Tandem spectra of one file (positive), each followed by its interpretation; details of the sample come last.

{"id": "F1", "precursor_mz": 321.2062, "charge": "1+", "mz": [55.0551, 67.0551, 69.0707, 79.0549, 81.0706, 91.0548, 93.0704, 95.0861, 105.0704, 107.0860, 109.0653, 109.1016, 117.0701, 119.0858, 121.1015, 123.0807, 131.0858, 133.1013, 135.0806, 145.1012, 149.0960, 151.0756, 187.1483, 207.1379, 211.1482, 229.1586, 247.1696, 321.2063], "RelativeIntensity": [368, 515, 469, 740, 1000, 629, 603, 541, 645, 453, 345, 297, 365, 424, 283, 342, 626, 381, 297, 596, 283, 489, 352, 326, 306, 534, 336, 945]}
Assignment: Composition C19H29O4+; not identified further. CE 27.5.
Peak assignments: 321.2063 C19H29O4+ precursor; 247.1696 C16H23O2+ (loss of C3H6O2); 229.1586 C16H21O+ (loss of C3H8O3); 211.1482 C16H19+ (loss of C3H10O4); 207.1379 C13H19O2+ (loss of C6H10O2); 187.1483 C14H19+ (loss of C5H10O4); 151.0756 C9H11O2+ (loss of C10H18O2); 149.0960 C10H13O+ (loss of C9H16O3); 145.1012 C11H13+ (loss of C8H16O4); 135.0806 C9H11O+ (loss of C10H18O3); 133.1013 C10H13+ (loss of C9H16O4); 131.0858 C10H11+ (loss of C9H18O4); 123.0807 C8H11O+ (loss of C11H18O3); 121.1015 C9H13+; 119.0858 C9H11+; 117.0701 C9H9+; 109.1016 C8H13+; 109.0653 C7H9O+; 107.0860 C8H11+; 105.0704 C8H9+; 95.0861 C7H11+; 93.0704 C7H9+; 91.0548 C7H7+; 81.0706 C6H9+; 79.0549 C6H7+; 69.0707 C5H9+; 67.0551 C5H7+; 55.0551 C4H7+

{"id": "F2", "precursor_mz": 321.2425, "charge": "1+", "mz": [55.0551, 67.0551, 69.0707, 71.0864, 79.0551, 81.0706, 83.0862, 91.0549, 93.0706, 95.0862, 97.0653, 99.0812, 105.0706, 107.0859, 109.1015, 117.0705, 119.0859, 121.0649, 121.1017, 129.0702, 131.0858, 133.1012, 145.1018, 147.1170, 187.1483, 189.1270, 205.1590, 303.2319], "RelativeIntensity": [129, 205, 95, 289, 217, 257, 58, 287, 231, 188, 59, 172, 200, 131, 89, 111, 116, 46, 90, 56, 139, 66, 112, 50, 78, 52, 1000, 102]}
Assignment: Likely formula C20H32O3 ([M+H]+, ion C20H33O3+). CE 27.5.
Peak assignments: 303.2319 C20H31O2+ (loss of H2O); 205.1590 C14H21O+ (loss of C6H12O2); 189.1270 C13H17O+ (loss of C7H16O2); 187.1483 C14H19+ (loss of C6H14O3); 147.1170 C11H15+ (loss of C9H18O3); 145.1018 C11H13+ (loss of C9H20O3); 133.1012 C10H13+ (loss of C10H20O3); 131.0858 C10H11+ (loss of C10H22O3); 129.0702 C10H9+ (loss of C10H24O3); 121.1017 C9H13+; 121.0649 C8H9O+; 119.0859 C9H11+; 117.0705 C9H9+; 109.1015 C8H13+; 107.0859 C8H11+; 105.0706 C8H9+; 99.0812 C6H11O+; 97.0653 C6H9O+; 95.0862 C7H11+; 93.0706 C7H9+; 91.0549 C7H7+; 83.0862 C6H11+; 81.0706 C6H9+; 79.0551 C6H7+; 71.0864 C5H11+; 69.0707 C5H9+; 67.0551 C5H7+; 55.0551 C4H7+

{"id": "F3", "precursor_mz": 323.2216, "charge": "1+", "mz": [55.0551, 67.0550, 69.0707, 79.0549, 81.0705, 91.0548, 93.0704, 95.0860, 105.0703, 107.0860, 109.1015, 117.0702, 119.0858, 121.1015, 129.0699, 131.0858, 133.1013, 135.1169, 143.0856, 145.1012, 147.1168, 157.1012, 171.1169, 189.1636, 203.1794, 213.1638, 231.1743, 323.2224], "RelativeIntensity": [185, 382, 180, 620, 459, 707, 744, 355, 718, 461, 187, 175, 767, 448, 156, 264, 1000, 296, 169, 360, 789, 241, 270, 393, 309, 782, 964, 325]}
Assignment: Composition C19H31O4+; not identified further. CE 27.5.
Peak assignments: 323.2224 C19H31O4+ precursor; 231.1743 C16H23O+ (loss of C3H8O3); 213.1638 C16H21+ (loss of C3H10O4); 203.1794 C15H23+ (loss of C4H8O4); 189.1636 C14H21+ (loss of C5H10O4); 171.1169 C13H15+ (loss of C6H16O4); 157.1012 C12H13+ (loss of C7H18O4); 147.1168 C11H15+ (loss of C8H16O4); 145.1012 C11H13+ (loss of C8H18O4); 143.0856 C11H11+ (loss of C8H20O4); 135.1169 C10H15+ (loss of C9H16O4); 133.1013 C10H13+ (loss of C9H18O4); 131.0858 C10H11+ (loss of C9H20O4); 129.0699 C10H9+ (loss of C9H22O4); 121.1015 C9H13+; 119.0858 C9H11+; 117.0702 C9H9+; 109.1015 C8H13+; 107.0860 C8H11+; 105.0703 C8H9+; 95.0860 C7H11+; 93.0704 C7H9+; 91.0548 C7H7+; 81.0705 C6H9+; 79.0549 C6H7+; 69.0707 C5H9+; 67.0550 C5H7+; 55.0551 C4H7+

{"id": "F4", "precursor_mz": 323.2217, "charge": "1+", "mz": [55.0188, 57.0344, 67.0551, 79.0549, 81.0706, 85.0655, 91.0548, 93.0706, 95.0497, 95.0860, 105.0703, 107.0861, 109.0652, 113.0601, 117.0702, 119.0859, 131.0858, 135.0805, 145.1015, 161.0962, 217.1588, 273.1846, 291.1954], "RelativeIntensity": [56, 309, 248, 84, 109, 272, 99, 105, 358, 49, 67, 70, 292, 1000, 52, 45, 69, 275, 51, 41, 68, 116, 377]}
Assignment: Composition C19H31O4+; not identified further. CE 27.5.
Peak assignments: 291.1954 C18H27O3+ (loss of CH4O); 217.1588 C15H21O+ (loss of C4H10O3); 161.0962 C11H13O+ (loss of C8H18O3); 145.1015 C11H13+ (loss of C8H18O4); 135.0805 C9H11O+ (loss of C10H20O3); 131.0858 C10H11+ (loss of C9H20O4); 119.0859 C9H11+; 117.0702 C9H9+; 113.0601 C6H9O2+; 109.0652 C7H9O+; 107.0861 C8H11+; 105.0703 C8H9+; 95.0860 C7H11+; 95.0497 C6H7O+; 93.0706 C7H9+; 91.0548 C7H7+; 85.0655 C5H9O+; 81.0706 C6H9+; 79.0549 C6H7+; 67.0551 C5H7+; 57.0344 C3H5O+; 55.0188 C3H3O+

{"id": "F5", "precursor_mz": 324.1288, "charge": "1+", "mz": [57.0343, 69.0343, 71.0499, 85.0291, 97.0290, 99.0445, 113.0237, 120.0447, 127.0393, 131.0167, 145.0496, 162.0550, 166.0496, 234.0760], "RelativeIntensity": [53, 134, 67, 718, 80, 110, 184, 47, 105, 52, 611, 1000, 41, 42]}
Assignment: Composition C12H22NO9+; not identified further. CE 27.5.
Peak assignments: 234.0760 C12H12NO4+ (loss of H10O5); 166.0496 C8H8NO3+ (loss of C4H14O6); 162.0550 C9H8NO2+ (loss of C3H14O7); 145.0496 C6H9O4+ (loss of C6H13NO5); 127.0393 C6H7O3+ (loss of C6H15NO6); 113.0237 C5H5O3+; 99.0445 C5H7O2+; 97.0290 C5H5O2+; 85.0291 C4H5O2+; 71.0499 C4H7O+; 69.0343 C4H5O+; 57.0343 C3H5O+

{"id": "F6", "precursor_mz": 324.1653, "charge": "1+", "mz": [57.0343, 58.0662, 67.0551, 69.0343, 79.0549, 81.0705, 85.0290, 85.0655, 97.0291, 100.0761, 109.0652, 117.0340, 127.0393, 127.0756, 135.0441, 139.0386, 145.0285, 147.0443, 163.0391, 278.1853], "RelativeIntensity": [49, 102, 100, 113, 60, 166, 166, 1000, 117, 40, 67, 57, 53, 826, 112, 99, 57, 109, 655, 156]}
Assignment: Likely formula C13H22O8 ([M+NH4]+, ion C13H26NO8+). CE 27.5.
Peak assignments: 163.0391 C9H7O3+ (loss of C4H19NO5); 147.0443 C9H7O2+ (loss of C4H19NO6); 145.0285 C9H5O2+ (loss of C4H21NO6); 139.0386 C7H7O3+ (loss of C6H19NO5); 135.0441 C8H7O2+ (loss of C5H19NO6); 127.0756 C7H11O2+ (loss of C6H15NO6); 127.0393 C6H7O3+ (loss of C7H19NO5); 117.0340 C8H5O+; 109.0652 C7H9O+; 97.0291 C5H5O2+; 85.0655 C5H9O+; 85.0290 C4H5O2+; 81.0705 C6H9+; 79.0549 C6H7+; 69.0343 C4H5O+; 67.0551 C5H7+; 57.0343 C3H5O+

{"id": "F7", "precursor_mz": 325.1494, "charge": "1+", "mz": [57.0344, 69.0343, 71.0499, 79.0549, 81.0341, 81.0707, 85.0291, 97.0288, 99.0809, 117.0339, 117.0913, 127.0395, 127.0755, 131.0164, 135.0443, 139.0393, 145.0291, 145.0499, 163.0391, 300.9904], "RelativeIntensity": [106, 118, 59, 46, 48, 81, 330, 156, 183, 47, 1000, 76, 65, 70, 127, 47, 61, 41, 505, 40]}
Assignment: Likely formula C13H24O9 ([M+H]+, ion C13H25O9+). CE 27.5.
Peak assignments: 163.0391 C9H7O3+ (loss of C4H18O6); 145.0499 C6H9O4+ (loss of C7H16O5); 145.0291 C9H5O2+ (loss of C4H20O7); 139.0393 C7H7O3+ (loss of C6H18O6); 135.0443 C8H7O2+ (loss of C5H18O7); 127.0755 C7H11O2+ (loss of C6H14O7); 127.0395 C6H7O3+ (loss of C7H18O6); 117.0913 C6H13O2+; 117.0339 C8H5O+; 99.0809 C6H11O+; 97.0288 C5H5O2+; 85.0291 C4H5O2+; 81.0707 C6H9+; 81.0341 C5H5O+; 79.0549 C6H7+; 71.0499 C4H7O+; 69.0343 C4H5O+; 57.0344 C3H5O+

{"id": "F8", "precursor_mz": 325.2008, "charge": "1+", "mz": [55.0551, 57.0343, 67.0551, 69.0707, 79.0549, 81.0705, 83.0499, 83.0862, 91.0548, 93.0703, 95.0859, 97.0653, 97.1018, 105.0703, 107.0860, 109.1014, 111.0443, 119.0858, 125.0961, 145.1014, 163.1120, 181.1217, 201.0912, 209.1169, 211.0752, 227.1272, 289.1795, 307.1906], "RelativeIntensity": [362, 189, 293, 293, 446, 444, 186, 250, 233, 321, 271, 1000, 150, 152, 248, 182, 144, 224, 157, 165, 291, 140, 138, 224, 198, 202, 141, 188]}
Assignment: Composition C18H29O5+; not identified further. CE 27.5.
Peak assignments: 307.1906 C18H27O4+ (loss of H2O); 209.1169 C12H17O3+ (loss of C6H12O2); 163.1120 C11H15O+ (loss of C7H14O4); 145.1014 C11H13+ (loss of C7H16O5); 125.0961 C8H13O+; 119.0858 C9H11+; 111.0443 C6H7O2+; 109.1014 C8H13+; 107.0860 C8H11+; 105.0703 C8H9+; 97.1018 C7H13+; 97.0653 C6H9O+; 95.0859 C7H11+; 93.0703 C7H9+; 91.0548 C7H7+; 83.0862 C6H11+; 83.0499 C5H7O+; 81.0705 C6H9+; 79.0549 C6H7+; 69.0707 C5H9+; 67.0551 C5H7+; 57.0343 C3H5O+; 55.0551 C4H7+

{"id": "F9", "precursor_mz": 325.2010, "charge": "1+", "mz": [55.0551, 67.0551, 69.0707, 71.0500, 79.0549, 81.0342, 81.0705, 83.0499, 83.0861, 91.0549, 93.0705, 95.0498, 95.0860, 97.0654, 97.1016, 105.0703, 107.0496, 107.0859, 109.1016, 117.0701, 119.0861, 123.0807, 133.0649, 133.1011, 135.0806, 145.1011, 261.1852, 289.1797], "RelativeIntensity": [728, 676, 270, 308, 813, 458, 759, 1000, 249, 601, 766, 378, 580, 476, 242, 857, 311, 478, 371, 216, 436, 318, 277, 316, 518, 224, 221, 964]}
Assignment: Composition C18H29O5+; not identified further. CE 27.5.
Peak assignments: 289.1797 C18H25O3+ (loss of 2 H2O); 261.1852 C17H25O2+ (loss of CH2O2 + H2O); 145.1011 C11H13+ (loss of C7H16O5); 135.0806 C9H11O+ (loss of C9H18O4); 133.1011 C10H13+ (loss of C8H16O5); 133.0649 C9H9O+ (loss of C9H20O4); 123.0807 C8H11O+; 119.0861 C9H11+; 117.0701 C9H9+; 109.1016 C8H13+; 107.0859 C8H11+; 107.0496 C7H7O+; 105.0703 C8H9+; 97.1016 C7H13+; 97.0654 C6H9O+; 95.0860 C7H11+; 95.0498 C6H7O+; 93.0705 C7H9+; 91.0549 C7H7+; 83.0861 C6H11+; 83.0499 C5H7O+; 81.0705 C6H9+; 81.0342 C5H5O+; 79.0549 C6H7+; 71.0500 C4H7O+; 69.0707 C5H9+; 67.0551 C5H7+; 55.0551 C4H7+

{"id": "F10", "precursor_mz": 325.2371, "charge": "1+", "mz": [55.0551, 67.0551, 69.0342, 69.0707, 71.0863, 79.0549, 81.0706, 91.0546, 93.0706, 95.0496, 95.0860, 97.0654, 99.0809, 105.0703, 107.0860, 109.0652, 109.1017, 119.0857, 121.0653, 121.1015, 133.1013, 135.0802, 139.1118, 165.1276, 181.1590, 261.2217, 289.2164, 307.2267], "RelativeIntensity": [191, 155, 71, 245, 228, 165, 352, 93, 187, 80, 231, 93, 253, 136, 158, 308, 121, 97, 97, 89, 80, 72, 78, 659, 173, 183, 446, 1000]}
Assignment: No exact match. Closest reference: FA 18:2;O3 ([M+H-H2O]+ 311.2217), shifted by +14.0157 (+CH2). Ion formula C19H33O4+. The scaffold is a hypothesis. CE 27.5.
Peak assignments: 307.2267 C19H31O3+ (loss of H2O); 289.2164 C19H29O2+ (loss of 2 H2O); 165.1276 C11H17O+ (loss of C8H16O3); 139.1118 C9H15O+ (loss of C10H18O3); 135.0802 C9H11O+ (loss of C10H22O3); 133.1013 C10H13+ (loss of C9H20O4); 121.1015 C9H13+; 119.0857 C9H11+; 109.1017 C8H13+; 109.0652 C7H9O+; 107.0860 C8H11+; 105.0703 C8H9+; 97.0654 C6H9O+; 95.0860 C7H11+; 95.0496 C6H7O+; 93.0706 C7H9+; 91.0546 C7H7+; 81.0706 C6H9+; 79.0549 C6H7+; 69.0707 C5H9+; 67.0551 C5H7+; 55.0551 C4H7+

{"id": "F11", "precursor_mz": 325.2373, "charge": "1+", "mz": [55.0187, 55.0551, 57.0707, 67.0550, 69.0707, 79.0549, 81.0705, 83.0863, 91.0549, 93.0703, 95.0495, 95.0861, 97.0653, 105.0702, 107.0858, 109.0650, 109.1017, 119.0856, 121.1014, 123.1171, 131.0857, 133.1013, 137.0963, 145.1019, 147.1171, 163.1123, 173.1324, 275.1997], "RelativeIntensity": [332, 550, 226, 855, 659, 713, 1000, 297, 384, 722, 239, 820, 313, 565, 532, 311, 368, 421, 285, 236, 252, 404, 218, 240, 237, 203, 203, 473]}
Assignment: Composition C19H33O4+; not identified further. CE 27.5.
Peak assignments: 173.1324 C13H17+ (loss of C6H16O4); 163.1123 C11H15O+ (loss of C8H18O3); 147.1171 C11H15+ (loss of C8H18O4); 145.1019 C11H13+ (loss of C8H20O4); 137.0963 C9H13O+ (loss of C10H20O3); 133.1013 C10H13+ (loss of C9H20O4); 131.0857 C10H11+ (loss of C9H22O4); 123.1171 C9H15+; 121.1014 C9H13+; 119.0856 C9H11+; 109.1017 C8H13+; 109.0650 C7H9O+; 107.0858 C8H11+; 105.0702 C8H9+; 97.0653 C6H9O+; 95.0861 C7H11+; 95.0495 C6H7O+; 93.0703 C7H9+; 91.0549 C7H7+; 83.0863 C6H11+; 81.0705 C6H9+; 79.0549 C6H7+; 69.0707 C5H9+; 67.0550 C5H7+; 57.0707 C4H9+; 55.0551 C4H7+; 55.0187 C3H3O+

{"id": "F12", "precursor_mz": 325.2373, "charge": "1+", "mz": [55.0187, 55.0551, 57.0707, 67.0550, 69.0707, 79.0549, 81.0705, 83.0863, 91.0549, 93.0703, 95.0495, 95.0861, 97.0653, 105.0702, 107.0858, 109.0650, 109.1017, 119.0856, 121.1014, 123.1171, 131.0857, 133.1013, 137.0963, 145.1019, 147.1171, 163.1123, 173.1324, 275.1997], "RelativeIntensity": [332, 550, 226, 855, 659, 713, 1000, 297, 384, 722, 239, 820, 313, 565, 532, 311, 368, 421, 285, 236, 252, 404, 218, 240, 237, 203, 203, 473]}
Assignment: Composition C19H33O4+; not identified further. CE 27.5.
Peak assignments: 173.1324 C13H17+ (loss of C6H16O4); 163.1123 C11H15O+ (loss of C8H18O3); 147.1171 C11H15+ (loss of C8H18O4); 145.1019 C11H13+ (loss of C8H20O4); 137.0963 C9H13O+ (loss of C10H20O3); 133.1013 C10H13+ (loss of C9H20O4); 131.0857 C10H11+ (loss of C9H22O4); 123.1171 C9H15+; 121.1014 C9H13+; 119.0856 C9H11+; 109.1017 C8H13+; 109.0650 C7H9O+; 107.0858 C8H11+; 105.0702 C8H9+; 97.0653 C6H9O+; 95.0861 C7H11+; 95.0495 C6H7O+; 93.0703 C7H9+; 91.0549 C7H7+; 83.0863 C6H11+; 81.0705 C6H9+; 79.0549 C6H7+; 69.0707 C5H9+; 67.0550 C5H7+; 57.0707 C4H9+; 55.0551 C4H7+; 55.0187 C3H3O+

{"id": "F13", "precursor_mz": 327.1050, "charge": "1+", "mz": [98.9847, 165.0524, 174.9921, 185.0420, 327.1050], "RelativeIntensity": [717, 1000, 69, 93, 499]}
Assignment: Likely formula C13H20O8 ([M+Na]+, ion C13H20NaO8+). CE 27.5.
Chance of each structure for C13H20O8 [M+Na]+: CC1=CC(=O)OC(C)C1OC1OC(CO)C(O)C(O)C1O, p=0.22; none of these, p=0.78
Peak assignments: 327.1050 C13H20NaO8+ precursor; 185.0420 C6H10NaO5+ (loss of C7H10O3); 165.0524 C7H10NaO3+ (loss of C6H10O5)

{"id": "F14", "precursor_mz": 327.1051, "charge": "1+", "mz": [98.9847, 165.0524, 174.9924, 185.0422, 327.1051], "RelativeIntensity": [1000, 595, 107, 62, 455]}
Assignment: Likely formula C13H20O8 ([M+Na]+, ion C13H20NaO8+). CE 27.5.
Chance of each structure for C13H20O8 [M+Na]+: CC1=CC(=O)OC(C)C1OC1OC(CO)C(O)C(O)C1O, p=0.22; none of these, p=0.78
Peak assignments: 327.1051 C13H20NaO8+ precursor; 185.0422 C6H10NaO5+ (loss of C7H10O3); 165.0524 C7H10NaO3+ (loss of C6H10O5)

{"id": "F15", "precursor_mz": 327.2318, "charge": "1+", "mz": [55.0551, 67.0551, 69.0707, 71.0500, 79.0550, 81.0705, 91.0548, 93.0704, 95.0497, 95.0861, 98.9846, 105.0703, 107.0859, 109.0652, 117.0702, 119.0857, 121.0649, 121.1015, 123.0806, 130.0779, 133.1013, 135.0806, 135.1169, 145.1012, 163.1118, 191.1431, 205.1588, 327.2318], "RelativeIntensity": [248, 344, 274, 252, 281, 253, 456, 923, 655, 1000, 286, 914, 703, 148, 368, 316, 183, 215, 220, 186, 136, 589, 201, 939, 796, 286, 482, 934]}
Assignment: Likely formula C22H30O2 ([M+H]+, ion C22H31O2+). CE 27.5.
Peak assignments: 327.2318 C22H31O2+ precursor; 205.1588 C14H21O+ (loss of C8H10O); 191.1431 C13H19O+ (loss of C9H12O); 163.1118 C11H15O+ (loss of C11H16O); 145.1012 C11H13+ (loss of C11H18O2); 135.1169 C10H15+ (loss of C12H16O2); 135.0806 C9H11O+ (loss of C13H20O); 133.1013 C10H13+ (loss of C12H18O2); 130.0779 C10H10+•; 123.0806 C8H11O+; 121.1015 C9H13+; 121.0649 C8H9O+; 119.0857 C9H11+; 117.0702 C9H9+; 109.0652 C7H9O+; 107.0859 C8H11+; 105.0703 C8H9+; 95.0861 C7H11+; 95.0497 C6H7O+; 93.0704 C7H9+; 91.0548 C7H7+; 81.0705 C6H9+; 79.0550 C6H7+; 71.0500 C4H7O+; 69.0707 C5H9+; 67.0551 C5H7+; 55.0551 C4H7+

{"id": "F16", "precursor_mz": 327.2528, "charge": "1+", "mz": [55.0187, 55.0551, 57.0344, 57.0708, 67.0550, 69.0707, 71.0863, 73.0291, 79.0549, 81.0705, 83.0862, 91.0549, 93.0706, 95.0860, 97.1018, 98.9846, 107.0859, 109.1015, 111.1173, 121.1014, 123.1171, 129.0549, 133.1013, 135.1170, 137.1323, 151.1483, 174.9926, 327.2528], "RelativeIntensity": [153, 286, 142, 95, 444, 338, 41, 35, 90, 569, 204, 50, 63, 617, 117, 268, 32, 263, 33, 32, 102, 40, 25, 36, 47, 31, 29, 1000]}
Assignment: Composition C19H35O4+; not identified further. CE 27.5.
Peak assignments: 327.2528 C19H35O4+ precursor; 151.1483 C11H19+ (loss of C8H16O4); 137.1323 C10H17+ (loss of C9H18O4); 135.1170 C10H15+ (loss of C9H20O4); 133.1013 C10H13+ (loss of C9H22O4); 129.0549 C6H9O3+ (loss of C13H26O); 123.1171 C9H15+; 121.1014 C9H13+; 111.1173 C8H15+; 109.1015 C8H13+; 107.0859 C8H11+; 97.1018 C7H13+; 95.0860 C7H11+; 93.0706 C7H9+; 91.0549 C7H7+; 83.0862 C6H11+; 81.0705 C6H9+; 79.0549 C6H7+; 73.0291 C3H5O2+; 71.0863 C5H11+; 69.0707 C5H9+; 67.0550 C5H7+; 57.0708 C4H9+; 57.0344 C3H5O+; 55.0551 C4H7+; 55.0187 C3H3O+

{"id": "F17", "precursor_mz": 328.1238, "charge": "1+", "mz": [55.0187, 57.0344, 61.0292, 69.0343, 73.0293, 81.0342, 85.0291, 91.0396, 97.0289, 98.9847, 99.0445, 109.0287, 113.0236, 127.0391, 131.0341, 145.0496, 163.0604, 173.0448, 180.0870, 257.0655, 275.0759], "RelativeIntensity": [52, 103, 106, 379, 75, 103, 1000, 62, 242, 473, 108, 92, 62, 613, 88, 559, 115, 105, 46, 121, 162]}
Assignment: Likely formula C11H18O10 ([M+NH4]+, ion C11H22NO10+). CE 27.5.
Peak assignments: 257.0655 C11H13O7+ (loss of H9NO3); 180.0870 C6H14NO5+ (loss of C5H8O5); 173.0448 C7H9O5+ (loss of C4H13NO5); 163.0604 C6H11O5+ (loss of C5H11NO5); 145.0496 C6H9O4+ (loss of C5H13NO6); 131.0341 C5H7O4+ (loss of C6H15NO6); 127.0391 C6H7O3+; 113.0236 C5H5O3+; 109.0287 C6H5O2+; 99.0445 C5H7O2+; 97.0289 C5H5O2+; 91.0396 C3H7O3+; 85.0291 C4H5O2+; 81.0342 C5H5O+; 73.0293 C3H5O2+; 69.0343 C4H5O+; 61.0292 C2H5O2+; 57.0344 C3H5O+; 55.0187 C3H3O+

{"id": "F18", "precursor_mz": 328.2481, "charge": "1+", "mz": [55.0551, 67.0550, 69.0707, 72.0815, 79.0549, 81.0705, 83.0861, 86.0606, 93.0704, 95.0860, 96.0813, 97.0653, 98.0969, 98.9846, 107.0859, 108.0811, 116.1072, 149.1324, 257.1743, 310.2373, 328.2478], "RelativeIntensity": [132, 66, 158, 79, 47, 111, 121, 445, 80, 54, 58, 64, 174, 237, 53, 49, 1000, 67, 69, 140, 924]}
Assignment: Composition C18H34NO4+; not identified further. CE 27.5.
Peak assignments: 328.2478 C18H34NO4+ precursor; 149.1324 C11H17+ (loss of C7H17NO4); 116.1072 C6H14NO+; 108.0811 C7H10N+; 107.0859 C8H11+; 98.0969 C6H12N+; 97.0653 C6H9O+; 96.0813 C6H10N+; 95.0860 C7H11+; 93.0704 C7H9+; 86.0606 C4H8NO+; 83.0861 C6H11+; 81.0705 C6H9+; 79.0549 C6H7+; 72.0815 C4H10N+; 69.0707 C5H9+; 67.0550 C5H7+; 55.0551 C4H7+

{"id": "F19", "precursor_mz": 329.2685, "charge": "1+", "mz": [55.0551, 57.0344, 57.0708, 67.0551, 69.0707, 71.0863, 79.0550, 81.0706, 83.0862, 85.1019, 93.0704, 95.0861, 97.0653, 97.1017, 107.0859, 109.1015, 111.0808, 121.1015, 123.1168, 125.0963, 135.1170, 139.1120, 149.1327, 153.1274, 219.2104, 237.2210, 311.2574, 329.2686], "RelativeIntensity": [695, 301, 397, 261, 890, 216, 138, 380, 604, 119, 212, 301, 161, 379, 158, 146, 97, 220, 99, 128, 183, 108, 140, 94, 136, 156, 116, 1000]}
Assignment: [M+H]+ of MG 16:1, C19H36O4. CE 27.5.
Peak assignments: 329.2686 C19H37O4+ precursor; 237.2210 C16H29O+ (loss of C3H8O3); 219.2104 C16H27+ (loss of C3H10O4); 153.1274 C10H17O+ (loss of C9H20O3); 149.1327 C11H17+ (loss of C8H20O4); 139.1120 C9H15O+ (loss of C10H22O3); 135.1170 C10H15+ (loss of C9H22O4); 125.0963 C8H13O+; 123.1168 C9H15+; 121.1015 C9H13+; 111.0808 C7H11O+; 109.1015 C8H13+; 107.0859 C8H11+; 97.1017 C7H13+; 97.0653 C6H9O+; 95.0861 C7H11+; 93.0704 C7H9+; 85.1019 C6H13+; 83.0862 C6H11+; 81.0706 C6H9+; 79.0550 C6H7+; 71.0863 C5H11+; 69.0707 C5H9+; 67.0551 C5H7+; 57.0708 C4H9+; 57.0344 C3H5O+; 55.0551 C4H7+

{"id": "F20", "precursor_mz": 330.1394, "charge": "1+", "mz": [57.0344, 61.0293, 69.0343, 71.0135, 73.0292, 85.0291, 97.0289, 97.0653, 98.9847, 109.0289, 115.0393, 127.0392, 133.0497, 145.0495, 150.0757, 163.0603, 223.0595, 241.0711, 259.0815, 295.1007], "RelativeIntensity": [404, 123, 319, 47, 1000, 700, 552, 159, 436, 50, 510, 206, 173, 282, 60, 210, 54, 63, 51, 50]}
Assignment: Likely formula C11H20O10 ([M+NH4]+, ion C11H24NO10+). CE 27.5.
Chance of each structure for C11H20O10 [M+NH4]+: Vicianose, OC1COC(OCC2OC(O)C(O)C(O)C2O)C(O)C1O, p=0.34; Glcp-(1<->1)-Xylp, OCC1OC(OC2OCC(O)C(O)C2O)C(O)C(O)C1O, p=0.04; none of these, p=0.62
Peak assignments: 259.0815 C11H15O7+ (loss of H9NO3); 241.0711 C11H13O6+ (loss of H11NO4); 163.0603 C6H11O5+ (loss of C5H13NO5); 150.0757 C5H12NO4+ (loss of C6H12O6); 145.0495 C6H9O4+ (loss of C5H15NO6); 133.0497 C5H9O4+ (loss of C6H15NO6); 127.0392 C6H7O3+; 115.0393 C5H7O3+; 109.0289 C6H5O2+; 97.0653 C6H9O+; 97.0289 C5H5O2+; 85.0291 C4H5O2+; 73.0292 C3H5O2+; 71.0135 C3H3O2+; 69.0343 C4H5O+; 61.0293 C2H5O2+; 57.0344 C3H5O+

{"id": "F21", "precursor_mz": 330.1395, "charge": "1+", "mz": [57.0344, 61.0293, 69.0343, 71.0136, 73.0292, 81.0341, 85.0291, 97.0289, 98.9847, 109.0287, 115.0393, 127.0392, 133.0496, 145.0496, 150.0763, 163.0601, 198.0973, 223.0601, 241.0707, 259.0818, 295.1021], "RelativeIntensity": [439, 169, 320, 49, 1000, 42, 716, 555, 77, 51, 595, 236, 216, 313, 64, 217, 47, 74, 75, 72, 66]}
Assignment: Likely formula C11H20O10 ([M+NH4]+, ion C11H24NO10+). CE 27.5.
Chance of each structure for C11H20O10 [M+NH4]+: Vicianose, OC1COC(OCC2OC(O)C(O)C(O)C2O)C(O)C1O, p=0.34; Glcp-(1<->1)-Xylp, OCC1OC(OC2OCC(O)C(O)C2O)C(O)C(O)C1O, p=0.04; none of these, p=0.62
Peak assignments: 295.1021 C11H19O9+ (loss of H2O + NH3); 259.0818 C11H15O7+ (loss of H9NO3); 241.0707 C11H13O6+ (loss of H11NO4); 198.0973 C6H16NO6+ (loss of C5H8O4); 163.0601 C6H11O5+ (loss of C5H13NO5); 150.0763 C5H12NO4+ (loss of C6H12O6); 145.0496 C6H9O4+ (loss of C5H15NO6); 133.0496 C5H9O4+ (loss of C6H15NO6); 127.0392 C6H7O3+; 115.0393 C5H7O3+; 109.0287 C6H5O2+; 97.0289 C5H5O2+; 85.0291 C4H5O2+; 81.0341 C5H5O+; 73.0292 C3H5O2+; 71.0136 C3H3O2+; 69.0343 C4H5O+; 61.0293 C2H5O2+; 57.0344 C3H5O+

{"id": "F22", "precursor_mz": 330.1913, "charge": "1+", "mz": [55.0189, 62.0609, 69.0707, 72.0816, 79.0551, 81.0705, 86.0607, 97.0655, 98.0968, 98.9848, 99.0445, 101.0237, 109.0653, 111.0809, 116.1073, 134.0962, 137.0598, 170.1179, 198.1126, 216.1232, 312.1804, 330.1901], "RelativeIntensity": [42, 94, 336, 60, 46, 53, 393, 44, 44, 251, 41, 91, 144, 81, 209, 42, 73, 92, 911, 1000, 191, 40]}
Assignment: Likely formula C16H27NO6 ([M+H]+, ion C16H28NO6+). CE 27.5.
Peak assignments: 330.1901 C16H28NO6+ precursor; 312.1804 C16H26NO5+ (loss of H2O); 216.1232 C10H18NO4+ (loss of C6H10O2); 198.1126 C10H16NO3+ (loss of C6H12O3); 170.1179 C9H16NO2+ (loss of C7H12O4); 137.0598 C8H9O2+ (loss of C8H19NO4); 134.0962 C9H12N+ (loss of C7H16O6); 116.1073 C6H14NO+; 111.0809 C7H11O+; 109.0653 C7H9O+; 101.0237 C4H5O3+; 99.0445 C5H7O2+; 98.0968 C6H12N+; 97.0655 C6H9O+; 86.0607 C4H8NO+; 81.0705 C6H9+; 79.0551 C6H7+; 72.0816 C4H10N+; 69.0707 C5H9+; 62.0609 C2H8NO+; 55.0189 C3H3O+

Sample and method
Source given for the study: Lygodium japonicum
MS platform: Q Exactive
Study: Reference metabolome of Lygodium japonicum, several tissues, redundant spectra removed
